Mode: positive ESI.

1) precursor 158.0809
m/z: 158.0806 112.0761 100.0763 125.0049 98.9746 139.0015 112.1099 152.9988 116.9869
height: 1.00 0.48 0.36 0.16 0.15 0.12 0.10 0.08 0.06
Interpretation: Likely formula C7H11NO3 ([M+H]+, ion C7H12NO3+). (p = 0.97). RT 0.6 min.
Chance of each structure for C7H13NO4 [M+H-H2O]+: 2-aminoheptanedioic acid, NC(CCCCC(=O)O)C(=O)O 0.16; none of these 0.84
Peak formulas, by exact mass: 100.0763 C5H10NO+ (C2H2O2 lost); 112.0761 C6H10NO+ (CH2O2 lost); 158.0806 C7H12NO3+ (precursor)

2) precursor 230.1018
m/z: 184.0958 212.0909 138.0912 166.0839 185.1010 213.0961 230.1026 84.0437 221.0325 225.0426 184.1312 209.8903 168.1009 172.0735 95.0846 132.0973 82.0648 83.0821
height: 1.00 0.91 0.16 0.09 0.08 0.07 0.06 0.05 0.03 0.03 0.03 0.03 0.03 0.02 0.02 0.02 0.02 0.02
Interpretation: Likely formula C10H15NO5 ([M+H]+, ion C10H16NO5+). Class: Carboxylic acids and derivatives. (p = 0.84). RT 0.8 min.
Chance of each structure for C10H15NO5 [M+H]+: 2-(2-oxopiperidin-1-yl)pentanedioic acid, O=C(O)CCC(C(=O)O)N1CCCCC1=O 0.44; CC(C)C(C(=O)O)N1C(=O)CCC1C(=O)O (in silico) 0.08; none of these 0.48
Peak formulas, by exact mass: 84.0437 C4H6NO+; 138.0912 C8H12NO+ (C2H4O4 lost); 184.0958 C9H14NO3+ (CH2O2 lost); 212.0909 C10H14NO4+ (H2O lost); 230.1026 C10H16NO5+ (precursor)

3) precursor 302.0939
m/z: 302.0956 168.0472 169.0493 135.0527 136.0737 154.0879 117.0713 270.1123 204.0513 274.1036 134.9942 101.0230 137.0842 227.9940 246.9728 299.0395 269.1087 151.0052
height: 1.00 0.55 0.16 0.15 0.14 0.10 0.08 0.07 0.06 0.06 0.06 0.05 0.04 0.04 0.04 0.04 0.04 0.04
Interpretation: No annotation. RT 1.8 min.

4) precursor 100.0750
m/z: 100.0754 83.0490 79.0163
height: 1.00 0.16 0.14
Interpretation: Composition C5H10NO+; not identified further. (p = 0.99). RT 2.0 min.
Peak formulas, by exact mass: 83.0490 C5H7O+ (NH3 lost); 100.0754 C5H10NO+ (precursor)

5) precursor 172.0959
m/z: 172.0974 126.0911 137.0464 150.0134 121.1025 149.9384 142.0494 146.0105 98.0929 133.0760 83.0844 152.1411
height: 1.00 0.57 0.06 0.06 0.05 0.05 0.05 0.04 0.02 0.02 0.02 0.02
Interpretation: Likely formula C8H13NO3 ([M+H]+, ion C8H14NO3+). Class: Carboxylic acids and derivatives. (p = 0.92). RT 2.1 min.
Chance of each structure for C8H13NO3 [M+H]+: Levetiracetam acid, CCC(C(=O)O)N1CCCC1=O 0.07; CC1(C)CC(=O)NC(C(=O)O)C1 (in silico) 0.03; none of these 0.90
Peak formulas, by exact mass: 126.0911 C7H12NO+ (CH2O2 lost); 142.0494 C6H8NO3+ (C2H6 lost); 172.0974 C8H14NO3+ (precursor)

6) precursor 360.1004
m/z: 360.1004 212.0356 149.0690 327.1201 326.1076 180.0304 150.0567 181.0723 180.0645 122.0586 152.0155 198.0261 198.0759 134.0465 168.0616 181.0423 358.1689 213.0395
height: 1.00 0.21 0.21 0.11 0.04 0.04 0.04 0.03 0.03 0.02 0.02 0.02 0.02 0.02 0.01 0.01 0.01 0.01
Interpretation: C17H17N3O4S, seen as [M+H]+; assigned to Omeprazole sulfide 5-carboxylic acid, COc1ccc2nc(SCc3ncc(C(=O)O)c(OC)c3C)[nH]c2c1. Class: Benzimidazoles. (p = 0.90). RT 2.5 min.
Chance of each structure for C17H17N3O4S [M+H]+: Omeprazole sulfide 5-carboxylic acid, COc1ccc2nc(SCc3ncc(C(=O)O)c(OC)c3C)[nH]c2c1 0.90; none of these 0.10
Peak formulas, by exact mass: 122.0586 C7H8NO+; 150.0567 C5H12NO2S+; 152.0155 C7H6NOS+; 180.0645 C9H10NO3+ (piece *Cc1ncc(C(=O)O)c(OC)c1C); 181.0423 C8H9N2OS+ (piece *Sc1nc2ccc(OC)cc2[nH]1); 181.0723 C9H11NO3+•; 198.0759 C9H12NO4+; 212.0356 C9H10NO3S+ (piece *SCc1ncc(C(=O)O)c(OC)c1C); 327.1201 C17H17N3O4+•; 360.1004 C17H18N3O4S+ (precursor)

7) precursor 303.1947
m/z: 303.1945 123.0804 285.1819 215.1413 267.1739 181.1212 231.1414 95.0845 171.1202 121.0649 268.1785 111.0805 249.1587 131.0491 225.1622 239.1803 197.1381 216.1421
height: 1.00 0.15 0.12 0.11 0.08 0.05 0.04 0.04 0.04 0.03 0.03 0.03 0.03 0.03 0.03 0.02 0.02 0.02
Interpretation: Likely formula C19H26O3 ([M+H]+, ion C19H27O3+). (p = 0.91). RT 3.0 min.
Chance of each structure for C19H26O3 [M+H]+: 9alpha-hydroxy-androst-4-ene-3,17-dione, CC12CCC3(O)C(CCC4=CC(=O)CCC43C)C1CCC2=O 0.08; CC1C2=CC(=O)CCC(C)(O2)C2CCC3(C)C(=O)CCC3C12 0.07; none of these 0.85
Peak formulas, by exact mass: 95.0845 C7H11+; 111.0805 C7H11O+; 121.0649 C8H9O+; 123.0804 C8H11O+; 131.0491 C9H7O+; 181.1212 C11H17O2+; 215.1413 C15H19O+ (C4H8O2 lost); 225.1622 C17H21+ (C2H6O3 lost); 267.1739 C19H23O+ (2 H2O lost); 303.1945 C19H27O3+ (precursor)

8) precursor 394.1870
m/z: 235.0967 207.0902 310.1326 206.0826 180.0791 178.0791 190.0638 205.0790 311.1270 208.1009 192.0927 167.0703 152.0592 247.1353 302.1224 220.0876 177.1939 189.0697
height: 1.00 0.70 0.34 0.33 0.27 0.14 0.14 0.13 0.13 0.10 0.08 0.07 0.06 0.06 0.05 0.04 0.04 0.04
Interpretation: Likely formula C21H23N5O3 ([M+H]+, ion C21H24N5O3+). (p = 0.93). RT 3.4 min.
Chance of each structure for C21H23N5O3 [M+H]+: CCCCC(=O)N(CC(=O)O)Cc1ccc(-c2ccccc2-c2nn[nH]n2)cc1 0.49; CCCCC(=O)OCC(=O)NCc1ccc(-c2ccccc2-c2nn[nH]n2)cc1 0.04; none of these 0.47
Peak formulas, by exact mass: 167.0703 C9H11O3+; 180.0791 C13H10N+; 190.0638 C14H8N+; 206.0826 C14H10N2+•; 207.0902 C14H11N2+; 235.0967 C14H11N4+; 302.1224 C14H16N5O3+ (C7H8 lost); 311.1270 C20H15N4+ (CH9NO3 lost)

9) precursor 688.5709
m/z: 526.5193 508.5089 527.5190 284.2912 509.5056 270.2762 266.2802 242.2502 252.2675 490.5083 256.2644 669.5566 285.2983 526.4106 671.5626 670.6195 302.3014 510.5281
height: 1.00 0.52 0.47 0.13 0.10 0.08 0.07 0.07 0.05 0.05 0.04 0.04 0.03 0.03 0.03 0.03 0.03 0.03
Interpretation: Likely formula C39H77NO8 ([M+H]+, ion C39H78NO8+). Class: Sphingolipids. (p = 0.94). RT 8.3 min.
Peak formulas, by exact mass: 252.2675 C17H34N+; 508.5089 C33H66NO2+; 509.5056 C37H65+; 526.5193 C33H68NO3+; 527.5190 C37H67O+

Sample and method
Organism or sample type: Homo sapiens
Instrument: maXis
Clinical group: healthy
Method: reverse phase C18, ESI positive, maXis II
Extract: methanol-water (1:1)
Material: feces
Dataset: twin study
